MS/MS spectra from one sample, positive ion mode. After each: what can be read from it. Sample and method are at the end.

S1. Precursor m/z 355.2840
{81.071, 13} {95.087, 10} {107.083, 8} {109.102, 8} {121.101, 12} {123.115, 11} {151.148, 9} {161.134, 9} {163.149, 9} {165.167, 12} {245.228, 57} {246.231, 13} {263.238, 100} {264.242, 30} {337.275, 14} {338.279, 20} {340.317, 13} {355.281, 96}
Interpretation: Composition C21H39O4+; not identified further. Estimated probability 1.00. RT 9.1 min.
Fragment ions: m/z 81.071 C6H9+ | m/z 95.087 C7H11+ | m/z 109.102 C8H13+ | m/z 121.101 C9H13+ | m/z 151.148 C11H19+ | m/z 161.134 C12H17+ (C9H22O4 lost) | m/z 163.149 C12H19+ (C9H20O4 lost) | m/z 245.228 C18H29+ (C3H10O4 lost) | m/z 263.238 C18H31O+ (C3H8O3 lost) | m/z 337.275 C21H37O3+ (H2O lost) | m/z 355.281 C21H39O4+ precursor

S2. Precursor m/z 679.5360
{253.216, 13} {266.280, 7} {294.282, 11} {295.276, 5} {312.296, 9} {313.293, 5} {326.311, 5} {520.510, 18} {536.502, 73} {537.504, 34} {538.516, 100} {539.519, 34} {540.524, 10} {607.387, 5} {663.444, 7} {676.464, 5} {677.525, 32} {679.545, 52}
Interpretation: Lipid PE-Cer 34:0;O3 (C36H75N2O7P, [M+H]+); chains and positions are not fixed. Estimated probability 0.92. RT 11.4 min.
Fragment ions: m/z 253.216 C16H29O2+ | m/z 294.282 C19H36NO+ | m/z 295.276 C18H35N2O+ | m/z 520.510 C34H66NO2+ (C2H10NO5P lost) | m/z 536.502 C34H66NO3+ (C2H10NO4P lost) | m/z 538.516 C34H68NO3+ (C2H8NO4P lost) | m/z 679.545 C36H76N2O7P+ precursor

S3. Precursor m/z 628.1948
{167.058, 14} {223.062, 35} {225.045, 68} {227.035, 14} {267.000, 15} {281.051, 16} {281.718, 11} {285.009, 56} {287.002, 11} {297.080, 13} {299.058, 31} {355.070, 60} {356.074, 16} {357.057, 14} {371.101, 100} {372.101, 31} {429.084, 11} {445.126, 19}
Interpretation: No annotation. RT 11.3 min.

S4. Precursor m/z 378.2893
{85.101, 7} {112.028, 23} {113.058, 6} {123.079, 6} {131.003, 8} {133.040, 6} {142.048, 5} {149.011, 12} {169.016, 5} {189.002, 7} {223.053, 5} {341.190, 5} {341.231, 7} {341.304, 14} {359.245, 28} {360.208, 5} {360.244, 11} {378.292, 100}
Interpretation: Unknown. RT 10.6 min.

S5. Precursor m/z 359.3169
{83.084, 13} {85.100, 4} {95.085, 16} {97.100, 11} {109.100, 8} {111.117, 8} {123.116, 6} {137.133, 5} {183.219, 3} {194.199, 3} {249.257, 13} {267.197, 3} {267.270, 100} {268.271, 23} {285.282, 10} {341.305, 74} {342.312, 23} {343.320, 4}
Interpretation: Composition C21H43O4+; not identified further. Likely class: Glycerolipids. Estimated probability 1.00. RT 10.6 min.
Fragment ions: m/z 83.084 C6H11+ | m/z 95.085 C7H11+ | m/z 97.100 C7H13+ | m/z 109.100 C8H13+ | m/z 111.117 C8H15+ | m/z 123.116 C9H15+ | m/z 137.133 C10H17+ | m/z 249.257 C18H33+ (C3H10O4 lost) | m/z 267.270 C18H35O+ (C3H8O3 lost) | m/z 285.282 C18H37O2+ (C3H6O2 lost) | m/z 341.305 C21H41O3+ (H2O lost)

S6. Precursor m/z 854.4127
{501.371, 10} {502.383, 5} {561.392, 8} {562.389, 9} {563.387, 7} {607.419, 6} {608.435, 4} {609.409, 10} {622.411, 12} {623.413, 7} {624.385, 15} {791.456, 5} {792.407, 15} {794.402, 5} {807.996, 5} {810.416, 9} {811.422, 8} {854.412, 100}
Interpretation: Unknown. RT 10.5 min.

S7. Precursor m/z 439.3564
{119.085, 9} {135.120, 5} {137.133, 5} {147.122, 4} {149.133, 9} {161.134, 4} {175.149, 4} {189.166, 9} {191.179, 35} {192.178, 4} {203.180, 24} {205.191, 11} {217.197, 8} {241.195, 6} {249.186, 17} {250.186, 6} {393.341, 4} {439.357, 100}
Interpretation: Composition C30H47O2+; not identified further. Likely class: Prenol lipids. Estimated probability 1.00. RT 9.4 min.
Fragment ions: m/z 119.085 C9H11+ | m/z 137.133 C10H17+ | m/z 149.133 C11H17+ | m/z 161.134 C12H17+ | m/z 175.149 C13H19+ | m/z 189.166 C14H21+ | m/z 191.179 C14H23+ | m/z 203.180 C15H23+ | m/z 217.197 C16H25+ | m/z 241.195 C18H25+ (C12H22O2 lost) | m/z 249.186 C16H25O2+ (C14H22 lost) | m/z 439.357 C30H47O2+ precursor

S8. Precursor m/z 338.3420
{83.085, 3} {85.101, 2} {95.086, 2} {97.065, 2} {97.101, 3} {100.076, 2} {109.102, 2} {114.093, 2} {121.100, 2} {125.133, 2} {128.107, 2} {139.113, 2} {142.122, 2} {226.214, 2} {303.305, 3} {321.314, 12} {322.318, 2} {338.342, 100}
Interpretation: Lipid FA 22:1 amide (C22H43NO, [M+H]+), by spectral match. Belongs to fatty acid amide. RT 11.5 min.
Fragment ions: m/z 83.085 C6H11+ | m/z 85.101 C6H13+ | m/z 95.086 C7H11+ | m/z 97.065 C6H9O+ | m/z 97.101 C7H13+ | m/z 100.076 C5H10NO+ | m/z 109.102 C8H13+ | m/z 114.093 C6H12NO+ | m/z 121.100 C9H13+ | m/z 125.133 C9H17+ | m/z 128.107 C7H14NO+ | m/z 139.113 C9H15O+ (C13H29N lost) | m/z 142.122 C8H16NO+ (C14H28 lost) | m/z 226.214 C14H28NO+ (C8H16 lost) | m/z 303.305 C22H39+ (H2O + NH3 lost) | m/z 321.314 C22H41O+ (NH3 lost) | m/z 338.342 C22H44NO+ precursor

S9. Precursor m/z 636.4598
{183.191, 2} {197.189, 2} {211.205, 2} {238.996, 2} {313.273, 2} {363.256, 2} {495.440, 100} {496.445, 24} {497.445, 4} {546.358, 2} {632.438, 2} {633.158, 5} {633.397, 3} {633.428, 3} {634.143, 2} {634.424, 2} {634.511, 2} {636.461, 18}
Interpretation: Lipid: PE 28:0 (C33H66NO8P, [M+H]+). RT 11.9 min.
Fragment ions: m/z 495.440 C31H59O4+ (C2H8NO4P lost) | m/z 636.461 C33H67NO8P+ precursor

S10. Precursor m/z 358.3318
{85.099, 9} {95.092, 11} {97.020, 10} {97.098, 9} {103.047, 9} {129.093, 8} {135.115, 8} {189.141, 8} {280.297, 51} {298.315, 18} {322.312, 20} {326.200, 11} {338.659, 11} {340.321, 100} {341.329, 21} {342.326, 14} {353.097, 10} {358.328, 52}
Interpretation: Composition C21H44NO3+; not identified further. Estimated probability 0.93. RT 8.9 min.
Fragment ions: m/z 129.093 C7H13O2+ | m/z 135.115 C10H15+ | m/z 280.297 C19H38N+ (C2H6O3 lost) | m/z 322.312 C21H40NO+ (2 H2O lost) | m/z 340.321 C21H42NO2+ (H2O lost) | m/z 358.328 C21H44NO3+ precursor

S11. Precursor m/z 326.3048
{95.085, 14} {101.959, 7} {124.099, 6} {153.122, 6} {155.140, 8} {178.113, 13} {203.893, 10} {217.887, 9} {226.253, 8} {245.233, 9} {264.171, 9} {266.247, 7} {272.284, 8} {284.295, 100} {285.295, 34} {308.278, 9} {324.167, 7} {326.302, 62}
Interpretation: Composition C20H40NO2+; not identified further. Estimated probability 0.96. RT 10.2 min.
Fragment ions: m/z 95.085 C7H11+ | m/z 226.253 C15H32N+ (C5H8O2 lost) | m/z 266.247 C17H32NO+ (C3H8O lost) | m/z 284.295 C18H38NO+ (C2H2O lost) | m/z 326.302 C20H40NO2+ precursor

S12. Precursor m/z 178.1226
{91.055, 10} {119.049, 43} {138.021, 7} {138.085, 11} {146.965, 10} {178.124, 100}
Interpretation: Composition C11H16NO+; not identified further. Estimated probability 1.00. RT 8.8 min.
Fragment ions: m/z 91.055 C7H7+ (C4H9NO lost) | m/z 119.049 C8H7O+ (C3H9N lost) | m/z 178.124 C11H16NO+ precursor

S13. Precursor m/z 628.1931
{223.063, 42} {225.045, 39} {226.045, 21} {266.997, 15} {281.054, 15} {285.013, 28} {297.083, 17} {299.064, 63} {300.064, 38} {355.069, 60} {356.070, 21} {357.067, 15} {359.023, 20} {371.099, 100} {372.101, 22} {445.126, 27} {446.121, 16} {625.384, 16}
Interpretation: Level 4: C27H34NO16+. RT 11.3 min.
Fragment ions: m/z 266.997 C7H7O11+ | m/z 297.083 C10H17O10+ | m/z 300.064 C19H10NO3+ | m/z 357.067 C11H17O13+ | m/z 359.023 C13H11O12+ | m/z 371.099 C16H19O10+ | m/z 445.126 C26H21O7+ (CH13NO9 lost)

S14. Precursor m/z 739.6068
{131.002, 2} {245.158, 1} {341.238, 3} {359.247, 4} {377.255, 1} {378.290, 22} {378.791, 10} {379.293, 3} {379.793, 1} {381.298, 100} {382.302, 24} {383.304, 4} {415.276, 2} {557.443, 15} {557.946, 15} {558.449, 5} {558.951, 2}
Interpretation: Composition C42H84NaO8+; not identified further. Estimated probability 0.97. RT 10.6 min.

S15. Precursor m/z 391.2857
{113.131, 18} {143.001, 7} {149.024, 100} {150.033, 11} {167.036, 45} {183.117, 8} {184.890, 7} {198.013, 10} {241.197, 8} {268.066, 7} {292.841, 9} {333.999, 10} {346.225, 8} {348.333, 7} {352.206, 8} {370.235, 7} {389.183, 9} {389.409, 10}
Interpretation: C24H39O4+; most likely C24H38O4 as [M+H]+. No structure assigned. Likely class: Benzene and substituted derivatives. Estimated probability 0.90. RT 11.6 min.
Fragment ions: m/z 113.131 C8H17+ | m/z 149.024 C8H5O3+ | m/z 167.036 C8H7O4+ | m/z 183.117 C14H15+ | m/z 241.197 C18H25+ (C6H14O4 lost)

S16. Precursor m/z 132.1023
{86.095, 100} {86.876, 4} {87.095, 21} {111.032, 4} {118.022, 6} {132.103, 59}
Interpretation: C6H14NO2+; most likely C6H13NO2 as [M+H]+. No structure assigned. Likely class: Carboxylic acids and derivatives. Estimated probability 0.91. RT 9.9 min.
Fragment ions: m/z 86.095 C5H12N+ (CH2O2 lost) | m/z 132.103 C6H14NO2+ precursor
Possible structures for C6H13NO2 [M+H]+ (probability): 0.30 Leucine, CC(C)CC(N)C(=O)O | 0.70 something else

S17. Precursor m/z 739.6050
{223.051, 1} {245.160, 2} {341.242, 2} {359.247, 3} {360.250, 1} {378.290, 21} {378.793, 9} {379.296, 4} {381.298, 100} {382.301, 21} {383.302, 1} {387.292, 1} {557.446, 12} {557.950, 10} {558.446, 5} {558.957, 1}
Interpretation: Composition C42H84NaO8+; not identified further. Estimated probability 0.97. RT 10.6 min.
Fragment ions: m/z 557.446 C32H61O7+ (C10H23NaO lost)

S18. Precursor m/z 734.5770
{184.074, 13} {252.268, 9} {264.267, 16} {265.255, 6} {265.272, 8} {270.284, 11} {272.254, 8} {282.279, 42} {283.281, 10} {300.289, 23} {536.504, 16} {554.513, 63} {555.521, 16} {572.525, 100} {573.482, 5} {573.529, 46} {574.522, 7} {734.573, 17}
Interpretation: C40H80NO10+; most likely C40H79NO10 as [M+H]+. No structure assigned. Likely class: Sphingolipids. Estimated probability 0.97. RT 11.8 min.
Fragment ions: m/z 252.268 C17H34N+ | m/z 264.267 C18H34N+ | m/z 265.255 C18H33O+ | m/z 282.279 C18H36NO+ | m/z 300.289 C18H38NO2+ | m/z 536.504 C34H66NO3+ (C6H14O7 lost) | m/z 554.513 C34H68NO4+ (C6H12O6 lost) | m/z 572.525 C34H70NO5+ (C6H10O5 lost) | m/z 573.482 C37H65O4+ (C3H15NO6 lost) | m/z 574.522 C37H68NO3+ (C3H12O7 lost) | m/z 734.573 C40H80NO10+ precursor

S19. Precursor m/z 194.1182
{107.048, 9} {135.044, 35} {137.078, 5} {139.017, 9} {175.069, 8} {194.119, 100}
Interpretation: Composition C11H16NO2+; not identified further. Estimated probability 0.95. RT 9.5 min.
Fragment ions: m/z 107.048 C7H7O+ (C4H9NO lost) | m/z 135.044 C8H7O2+ (C3H9N lost) | m/z 194.119 C11H16NO2+ precursor

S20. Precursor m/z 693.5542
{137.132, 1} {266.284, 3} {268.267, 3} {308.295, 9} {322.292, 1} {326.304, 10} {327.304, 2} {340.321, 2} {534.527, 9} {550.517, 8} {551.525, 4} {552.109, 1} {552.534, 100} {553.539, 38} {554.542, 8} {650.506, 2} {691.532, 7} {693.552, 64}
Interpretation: Lipid PE-Cer 35:0;O3 (C37H77N2O7P, [M+H]+); chains and positions are not fixed. Estimated probability 0.91. RT 11.8 min.
Fragment ions: m/z 308.295 C20H38NO+ | m/z 326.304 C20H40NO2+ | m/z 534.527 C35H68NO2+ (C2H10NO5P lost) | m/z 550.517 C35H68NO3+ (C2H10NO4P lost) | m/z 552.534 C35H70NO3+ (C2H8NO4P lost) | m/z 693.552 C37H78N2O7P+ precursor

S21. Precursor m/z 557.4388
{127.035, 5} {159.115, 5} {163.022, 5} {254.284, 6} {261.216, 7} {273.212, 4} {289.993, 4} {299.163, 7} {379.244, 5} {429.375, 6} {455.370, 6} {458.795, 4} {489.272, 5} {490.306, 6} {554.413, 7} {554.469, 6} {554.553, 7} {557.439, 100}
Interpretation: Unknown. RT 11.8 min.

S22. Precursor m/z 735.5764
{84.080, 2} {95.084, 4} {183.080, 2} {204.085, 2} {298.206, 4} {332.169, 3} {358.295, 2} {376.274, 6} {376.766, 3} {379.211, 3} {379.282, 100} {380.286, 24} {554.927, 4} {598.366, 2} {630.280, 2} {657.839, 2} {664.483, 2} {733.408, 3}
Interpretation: Composition C42H80NaO8+; not identified further. Estimated probability 0.95. RT 9.8 min.

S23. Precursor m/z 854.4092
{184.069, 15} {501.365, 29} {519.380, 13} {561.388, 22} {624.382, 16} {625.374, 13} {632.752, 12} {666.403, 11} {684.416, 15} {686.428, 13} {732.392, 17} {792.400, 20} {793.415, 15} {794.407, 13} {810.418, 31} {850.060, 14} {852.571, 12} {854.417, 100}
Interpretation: Unassigned. RT 11.7 min.

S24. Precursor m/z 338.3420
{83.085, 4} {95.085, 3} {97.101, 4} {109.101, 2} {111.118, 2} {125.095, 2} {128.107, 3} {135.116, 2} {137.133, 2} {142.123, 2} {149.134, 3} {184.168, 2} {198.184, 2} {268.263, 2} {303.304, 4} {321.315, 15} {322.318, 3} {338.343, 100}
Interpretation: C22H44NO+; most likely C22H43NO as [M+H]+. No structure assigned. Estimated probability 0.97. RT 11.5 min.
Fragment ions: m/z 83.085 C6H11+ | m/z 95.085 C7H11+ | m/z 97.101 C7H13+ | m/z 109.101 C8H13+ | m/z 111.118 C8H15+ | m/z 125.095 C8H13O+ | m/z 128.107 C7H14NO+ | m/z 135.116 C10H15+ | m/z 137.133 C10H17+ | m/z 142.123 C8H16NO+ (C14H28 lost) | m/z 149.134 C11H17+ (C11H27NO lost) | m/z 184.168 C11H22NO+ (C11H22 lost) | m/z 198.184 C12H24NO+ (C10H20 lost) | m/z 268.263 C17H34NO+ (C5H10 lost) | m/z 303.304 C22H39+ (H2O + NH3 lost) | m/z 321.315 C22H41O+ (NH3 lost) | m/z 338.343 C22H44NO+ precursor

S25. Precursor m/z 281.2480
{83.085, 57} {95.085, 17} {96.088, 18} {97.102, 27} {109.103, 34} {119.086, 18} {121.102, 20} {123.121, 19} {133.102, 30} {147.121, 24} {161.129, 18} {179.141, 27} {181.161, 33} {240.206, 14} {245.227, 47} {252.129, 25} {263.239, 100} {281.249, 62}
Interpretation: Composition C18H33O2+; not identified further. Estimated probability 1.00. RT 9.8 min.
Fragment ions: m/z 83.085 C6H11+ (C12H22O2 lost) | m/z 95.085 C7H11+ (C11H22O2 lost) | m/z 97.102 C7H13+ (C11H20O2 lost) | m/z 109.103 C8H13+ (C10H20O2 lost) | m/z 119.086 C9H11+ (C9H22O2 lost) | m/z 121.102 C9H13+ (C9H20O2 lost) | m/z 133.102 C10H13+ (C8H20O2 lost) | m/z 245.227 C18H29+ (2 H2O lost) | m/z 263.239 C18H31O+ (H2O lost) | m/z 281.249 C18H33O2+ precursor

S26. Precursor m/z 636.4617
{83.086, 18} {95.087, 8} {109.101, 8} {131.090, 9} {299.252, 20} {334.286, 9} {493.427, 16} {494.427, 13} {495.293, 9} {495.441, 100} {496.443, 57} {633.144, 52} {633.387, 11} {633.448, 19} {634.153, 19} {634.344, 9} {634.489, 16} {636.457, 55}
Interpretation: Lipid: PE 28:0 (C33H66NO8P, [M+H]+). RT 11.7 min.
Fragment ions: m/z 83.086 C6H11+ | m/z 95.087 C7H11+ | m/z 109.101 C8H13+ | m/z 493.427 C31H57O4+ (C2H10NO4P lost) | m/z 495.441 C31H59O4+ (C2H8NO4P lost) | m/z 636.457 C33H67NO8P+ precursor

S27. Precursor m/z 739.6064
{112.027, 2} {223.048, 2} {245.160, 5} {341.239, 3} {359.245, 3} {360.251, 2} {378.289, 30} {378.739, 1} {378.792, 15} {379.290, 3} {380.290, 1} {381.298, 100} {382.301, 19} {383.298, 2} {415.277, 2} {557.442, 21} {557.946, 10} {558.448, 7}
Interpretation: Composition C42H84NaO8+; not identified further. Estimated probability 0.97. RT 10.6 min.

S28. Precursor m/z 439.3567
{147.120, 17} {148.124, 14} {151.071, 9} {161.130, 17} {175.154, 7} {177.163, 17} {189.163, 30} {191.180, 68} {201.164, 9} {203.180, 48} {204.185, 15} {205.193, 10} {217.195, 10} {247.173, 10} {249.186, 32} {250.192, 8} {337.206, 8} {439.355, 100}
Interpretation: Composition C30H47O2+; not identified further. Likely class: Prenol lipids. Estimated probability 1.00. RT 9.4 min.
Fragment ions: m/z 177.163 C13H21+ | m/z 189.163 C14H21+ | m/z 191.180 C14H23+ | m/z 201.164 C15H21+ | m/z 203.180 C15H23+ | m/z 205.193 C15H25+ | m/z 217.195 C16H25+ | m/z 249.186 C16H25O2+ (C14H22 lost) | m/z 439.355 C30H47O2+ precursor

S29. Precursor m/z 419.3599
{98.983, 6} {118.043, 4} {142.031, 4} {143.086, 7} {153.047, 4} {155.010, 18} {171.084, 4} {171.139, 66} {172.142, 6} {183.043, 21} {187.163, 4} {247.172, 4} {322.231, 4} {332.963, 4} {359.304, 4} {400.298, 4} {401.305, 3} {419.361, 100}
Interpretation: No confident match or formula. RT 9.9 min.

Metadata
Sample origin: Mus musculus
MS platform: maXis
Preparation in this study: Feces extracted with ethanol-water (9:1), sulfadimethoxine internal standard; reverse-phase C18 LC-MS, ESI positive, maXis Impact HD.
Strain: C57Bl/6
Treatment: normal chow diet
Health: NASH, HCC
Time: 6 months
Material: feces
Antibiotics: none
Method: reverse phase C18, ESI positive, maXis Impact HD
Extract: ethanol-water (9:1)
Title: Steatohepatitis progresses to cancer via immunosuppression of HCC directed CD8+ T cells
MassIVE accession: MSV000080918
